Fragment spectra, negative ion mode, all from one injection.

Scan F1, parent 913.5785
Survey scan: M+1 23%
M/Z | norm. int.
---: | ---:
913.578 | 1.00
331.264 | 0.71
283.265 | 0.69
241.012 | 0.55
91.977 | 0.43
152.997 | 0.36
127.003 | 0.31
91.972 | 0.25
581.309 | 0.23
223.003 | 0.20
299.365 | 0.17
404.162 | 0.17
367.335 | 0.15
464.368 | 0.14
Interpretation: phosphatidylinositol; PI 18:0_22:4; C49H87O13P; [M-H]-. Eluted at 665 s. Collision energy 27.5.

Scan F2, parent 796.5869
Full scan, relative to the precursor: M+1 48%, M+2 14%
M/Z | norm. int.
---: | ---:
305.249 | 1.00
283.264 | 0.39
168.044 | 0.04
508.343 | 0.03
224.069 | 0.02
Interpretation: C45H83NO8P-; most likely C45H84NO8P as [M-H]-. No structure assigned. Likely class: Glycerophospholipids. Confidence 1.00. Eluted at 704 s. Collision energy 27.5.
Structure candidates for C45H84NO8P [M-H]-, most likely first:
CCCCCCCCC=CCC=CCC=CCCCC(=O)OC(COC(=O)CCCCCCCCCCCCCCCCC)COP(=O)(O)OCCN(C)C (22%)
CCCCCCCCC=CCC=CCC=CCCCC(=O)OCC(COP(=O)(O)OCCN(C)C)OC(=O)CCCCCCCCCCCCCCCCC (6%)
something else (72%)

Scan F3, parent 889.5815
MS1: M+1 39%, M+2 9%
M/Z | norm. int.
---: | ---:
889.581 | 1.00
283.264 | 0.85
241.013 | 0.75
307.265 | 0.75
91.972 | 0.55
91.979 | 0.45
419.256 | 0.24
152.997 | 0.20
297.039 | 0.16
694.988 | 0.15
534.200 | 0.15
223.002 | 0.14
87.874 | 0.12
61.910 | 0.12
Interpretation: Fragment formulas: 419.256 C21H40O6P-, 307.265 C20H35O2-, 297.039 C9H14O9P-, 283.264 C18H35O2-, 223.002 C6H8O7P-, 152.997 C3H6O5P-. Lipid: PI 18:0_20:2 (C47H87O13P, [M-H]-). Eluted at 705 s. Collision energy 27.5.

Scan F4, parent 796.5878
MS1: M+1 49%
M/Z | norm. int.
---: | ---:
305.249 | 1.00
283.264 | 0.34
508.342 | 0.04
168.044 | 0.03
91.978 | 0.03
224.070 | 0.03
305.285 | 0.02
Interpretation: C45H83NO8P-; most likely C45H84NO8P as [M-H]-. No structure assigned. Likely class: Glycerophospholipids. Confidence 1.00. Eluted at 725 s. Collision energy 27.5.
Structure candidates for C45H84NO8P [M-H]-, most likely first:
CCCCCCCCC=CCC=CCC=CCCCC(=O)OC(COC(=O)CCCCCCCCCCCCCCCCC)COP(=O)(O)OCCN(C)C (22%)
CCCCCCCCC=CCC=CCC=CCCCC(=O)OCC(COP(=O)(O)OCCN(C)C)OC(=O)CCCCCCCCCCCCCCCCC (6%)
something else (72%)

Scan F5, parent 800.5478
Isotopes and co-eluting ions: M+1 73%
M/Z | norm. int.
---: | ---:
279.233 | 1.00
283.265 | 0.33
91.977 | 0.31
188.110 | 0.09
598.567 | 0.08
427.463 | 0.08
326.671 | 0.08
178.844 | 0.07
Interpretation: No annotation. Eluted at 665 s. Collision energy 27.5.

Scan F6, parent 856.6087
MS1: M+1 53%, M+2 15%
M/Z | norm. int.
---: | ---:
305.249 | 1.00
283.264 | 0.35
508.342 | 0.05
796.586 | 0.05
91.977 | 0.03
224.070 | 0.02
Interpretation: Fragments are those of a phosphatidylcholine. Mass fits PC 18:0_20:3, C46H86NO8P, as [M+HCOO]-. Chain lengths come from the fragments; sn-positions and double-bond positions are open. Eluted at 708 s. Collision energy 27.5.

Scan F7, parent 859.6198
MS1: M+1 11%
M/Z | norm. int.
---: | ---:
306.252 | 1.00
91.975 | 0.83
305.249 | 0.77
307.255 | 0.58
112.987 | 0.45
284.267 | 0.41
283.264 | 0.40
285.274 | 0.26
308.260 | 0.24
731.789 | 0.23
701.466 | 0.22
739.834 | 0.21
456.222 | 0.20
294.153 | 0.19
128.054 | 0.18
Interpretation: Unassigned. Eluted at 732 s. Collision energy 27.5.

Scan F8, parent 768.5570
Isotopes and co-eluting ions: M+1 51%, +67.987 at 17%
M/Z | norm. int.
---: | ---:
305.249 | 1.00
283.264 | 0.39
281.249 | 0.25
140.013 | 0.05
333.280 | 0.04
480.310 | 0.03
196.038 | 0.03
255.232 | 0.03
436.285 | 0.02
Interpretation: Assigned ions: 305.249 C20H33O2-, 283.264 C18H35O2-, 281.249 C18H33O2-. [M-H]- of PE 18:0_20:3, C43H80NO8P (rule-based lipid annotation). Eluted at 735 s. Collision energy 27.5.

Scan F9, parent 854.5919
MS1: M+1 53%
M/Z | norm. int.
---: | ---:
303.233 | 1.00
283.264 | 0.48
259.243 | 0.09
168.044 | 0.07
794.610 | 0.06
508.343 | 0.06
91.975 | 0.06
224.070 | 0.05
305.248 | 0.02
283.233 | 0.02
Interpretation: Lipid PC 38:4 (C46H84NO8P, [M+HCOO]-); chains and positions are not fixed. Confidence 0.97. Eluted at 684 s. Collision energy 27.5.

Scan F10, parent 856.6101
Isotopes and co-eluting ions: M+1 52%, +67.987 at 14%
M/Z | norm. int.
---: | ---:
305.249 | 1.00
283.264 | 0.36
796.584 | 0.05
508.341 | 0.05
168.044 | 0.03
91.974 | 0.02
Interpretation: [M+HCOO]- of PC 18:0_20:3, C46H86NO8P (rule-based lipid annotation). Eluted at 731 s. Collision energy 27.5.

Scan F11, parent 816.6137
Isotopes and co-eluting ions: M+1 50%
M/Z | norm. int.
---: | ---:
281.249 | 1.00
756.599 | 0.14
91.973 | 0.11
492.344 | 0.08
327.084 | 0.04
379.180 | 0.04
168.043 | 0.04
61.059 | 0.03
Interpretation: C45H87NO9P-; most likely C44H86NO7P as [M+HCOO]-. No structure assigned. Likely class: Glycerophospholipids. Confidence 0.96. Eluted at 725 s. Collision energy 27.5.

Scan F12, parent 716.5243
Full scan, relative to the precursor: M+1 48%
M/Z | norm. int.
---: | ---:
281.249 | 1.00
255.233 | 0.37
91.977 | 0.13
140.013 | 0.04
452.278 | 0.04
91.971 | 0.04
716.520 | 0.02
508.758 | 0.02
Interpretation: Assigned ions: 281.249 C18H33O2-, 255.233 C16H31O2-. phosphatidylethanolamine; PE 16:0_18:1; C39H76NO8P; [M-H]-. Eluted at 658 s. Collision energy 27.5.

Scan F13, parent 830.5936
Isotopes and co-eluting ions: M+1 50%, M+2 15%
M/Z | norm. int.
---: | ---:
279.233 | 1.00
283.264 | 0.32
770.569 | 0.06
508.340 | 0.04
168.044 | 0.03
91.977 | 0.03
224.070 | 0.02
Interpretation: Assigned ions: 770.569 C43H81NO8P-, 283.264 C18H35O2-, 279.233 C18H31O2-. Head-group and chain ions give phosphatidylcholine: PC 18:0_18:2, C44H84NO8P, [M+HCOO]-. Eluted at 678 s. Collision energy 27.5.

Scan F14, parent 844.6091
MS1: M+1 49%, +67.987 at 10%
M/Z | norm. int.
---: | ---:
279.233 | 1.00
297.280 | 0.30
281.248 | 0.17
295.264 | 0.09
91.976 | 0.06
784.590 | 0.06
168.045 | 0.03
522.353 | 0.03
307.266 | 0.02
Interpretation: Fragments: 297.280 C19H37O2-, 295.264 C19H35O2-, 281.248 C18H33O2-, 279.233 C18H31O2-. [M+HCOO]- of PC 18:2_19:0, C45H86NO8P (rule-based lipid annotation). Eluted at 715 s. Collision energy 27.5.

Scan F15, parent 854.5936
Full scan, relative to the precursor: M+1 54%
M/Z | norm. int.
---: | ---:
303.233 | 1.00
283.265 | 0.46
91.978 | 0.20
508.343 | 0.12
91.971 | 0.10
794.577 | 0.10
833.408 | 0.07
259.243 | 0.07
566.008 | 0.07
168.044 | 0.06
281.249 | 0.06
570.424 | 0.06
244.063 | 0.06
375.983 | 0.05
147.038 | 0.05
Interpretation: PC 18:0_20:4, C46H84NO8P, [M+HCOO]-; phosphatidylcholine by its class-specific fragments. Eluted at 708 s. Collision energy 27.5.

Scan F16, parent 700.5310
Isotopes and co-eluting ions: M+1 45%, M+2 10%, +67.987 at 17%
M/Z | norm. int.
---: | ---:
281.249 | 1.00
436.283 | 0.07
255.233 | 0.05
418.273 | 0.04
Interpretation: C39H75NO7P-; most likely C39H76NO7P as [M-H]-. No structure assigned. Likely class: Glycerophospholipids. Confidence 0.98. Eluted at 731 s. Collision energy 27.5.

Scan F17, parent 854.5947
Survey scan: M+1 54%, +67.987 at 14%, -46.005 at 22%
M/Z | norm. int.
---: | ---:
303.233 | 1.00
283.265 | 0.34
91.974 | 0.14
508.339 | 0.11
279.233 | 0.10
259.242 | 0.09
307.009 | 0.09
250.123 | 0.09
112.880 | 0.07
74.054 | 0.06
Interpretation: Ion formula C47H85NO10P-; adduct and structure open. Likely class: Glycerophospholipids. Confidence 1.00. Eluted at 731 s. Collision energy 27.5.

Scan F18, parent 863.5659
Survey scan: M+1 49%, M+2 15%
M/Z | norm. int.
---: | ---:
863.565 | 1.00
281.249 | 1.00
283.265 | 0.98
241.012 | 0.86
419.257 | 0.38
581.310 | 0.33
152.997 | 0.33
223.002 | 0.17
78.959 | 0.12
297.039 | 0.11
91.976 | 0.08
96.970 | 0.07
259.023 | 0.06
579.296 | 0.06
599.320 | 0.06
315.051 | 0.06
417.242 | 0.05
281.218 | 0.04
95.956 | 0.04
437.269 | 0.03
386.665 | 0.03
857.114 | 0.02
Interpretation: Peaks explained: 581.310 C27H50O11P-, 283.265 C18H35O2-, 281.249 C18H33O2-, 241.012 C6H10O8P-, 223.002 C6H8O7P-, 152.997 C3H6O5P-. Fragments are those of a phosphatidylinositol. Mass fits PI 18:0_18:1, C45H85O13P, as [M-H]-. Double-bond positions are not determined. Eluted at 684 s. Collision energy 27.5.

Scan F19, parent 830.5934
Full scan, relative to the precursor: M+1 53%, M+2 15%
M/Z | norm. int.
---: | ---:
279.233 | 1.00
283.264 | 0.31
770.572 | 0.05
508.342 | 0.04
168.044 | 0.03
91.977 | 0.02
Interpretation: Level 3: PC 18:0_18:2 | C44H84NO8P | [M+HCOO]-. Eluted at 701 s. Collision energy 27.5.

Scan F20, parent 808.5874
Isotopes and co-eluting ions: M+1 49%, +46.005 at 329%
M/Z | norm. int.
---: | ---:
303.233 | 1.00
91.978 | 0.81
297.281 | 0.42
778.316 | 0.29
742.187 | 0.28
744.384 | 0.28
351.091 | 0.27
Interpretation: No confident match or formula. Eluted at 728 s. Collision energy 27.5.

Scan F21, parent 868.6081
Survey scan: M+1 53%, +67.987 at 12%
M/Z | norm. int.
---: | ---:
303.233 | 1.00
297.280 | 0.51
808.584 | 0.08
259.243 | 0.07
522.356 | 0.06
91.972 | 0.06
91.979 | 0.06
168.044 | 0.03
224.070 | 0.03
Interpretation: Fragments: 808.584 C46H83NO8P-, 303.233 C20H31O2-, 297.280 C19H37O2-. Lipid: PC 19:0_20:4 (C47H86NO8P, [M+HCOO]-). Eluted at 722 s. Collision energy 27.5.

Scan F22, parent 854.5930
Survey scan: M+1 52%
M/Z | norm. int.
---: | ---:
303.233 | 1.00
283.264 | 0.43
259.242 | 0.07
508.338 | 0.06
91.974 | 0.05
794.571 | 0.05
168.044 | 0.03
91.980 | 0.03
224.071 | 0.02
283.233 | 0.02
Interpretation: Fragments are those of a phosphatidylcholine. Mass fits PC 18:0_20:4, C46H84NO8P, as [M+HCOO]-. Chain lengths come from the fragments; sn-positions and double-bond positions are open. Eluted at 661 s. Collision energy 27.5.

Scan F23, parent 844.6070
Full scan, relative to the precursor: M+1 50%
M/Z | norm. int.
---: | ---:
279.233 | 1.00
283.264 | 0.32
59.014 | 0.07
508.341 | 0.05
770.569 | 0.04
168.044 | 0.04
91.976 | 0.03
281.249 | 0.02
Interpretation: phosphatidylcholine; PC 18:0_18:2; C44H84NO8P; [M+CH3COO]-. Eluted at 662 s. Collision energy 27.5.

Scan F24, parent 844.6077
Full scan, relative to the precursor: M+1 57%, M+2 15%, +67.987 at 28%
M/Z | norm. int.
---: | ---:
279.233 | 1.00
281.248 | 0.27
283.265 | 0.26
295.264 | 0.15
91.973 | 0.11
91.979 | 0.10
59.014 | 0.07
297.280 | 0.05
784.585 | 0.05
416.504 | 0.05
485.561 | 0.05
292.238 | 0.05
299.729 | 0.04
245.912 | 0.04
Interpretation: Main product ions: 295.264 C19H35O2-, 283.265 C18H35O2-, 281.248 C18H33O2-, 279.233 C18H31O2-. PC 37:2, C45H86NO8P, [M+HCOO]-; phosphatidylcholine by its class-specific fragments. Eluted at 692 s. Collision energy 27.5.

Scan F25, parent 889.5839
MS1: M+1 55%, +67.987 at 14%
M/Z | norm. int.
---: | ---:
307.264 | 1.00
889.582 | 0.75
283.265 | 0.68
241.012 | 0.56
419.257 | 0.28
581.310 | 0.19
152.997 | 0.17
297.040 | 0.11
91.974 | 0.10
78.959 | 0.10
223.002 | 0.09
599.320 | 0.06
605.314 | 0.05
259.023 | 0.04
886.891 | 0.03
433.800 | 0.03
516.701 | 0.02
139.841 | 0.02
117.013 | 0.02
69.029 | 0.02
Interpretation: Fragments are those of a phosphatidylinositol. Mass fits PI 18:0_20:2, C47H87O13P, as [M-H]-. Eluted at 734 s. Collision energy 27.5.

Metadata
Organism or sample type: Mus musculus
MS platform: Thermo Q Exactive Orbitrap
Treatment: vehicle
Medium: linoleic acid-enriched diet
Material: blood plasma
This injection: diet: LA; sample source: Plasma; chromatography: Reversed phase; Thermo Acclaim C30 (150 x 2.1mm,3um)
Study: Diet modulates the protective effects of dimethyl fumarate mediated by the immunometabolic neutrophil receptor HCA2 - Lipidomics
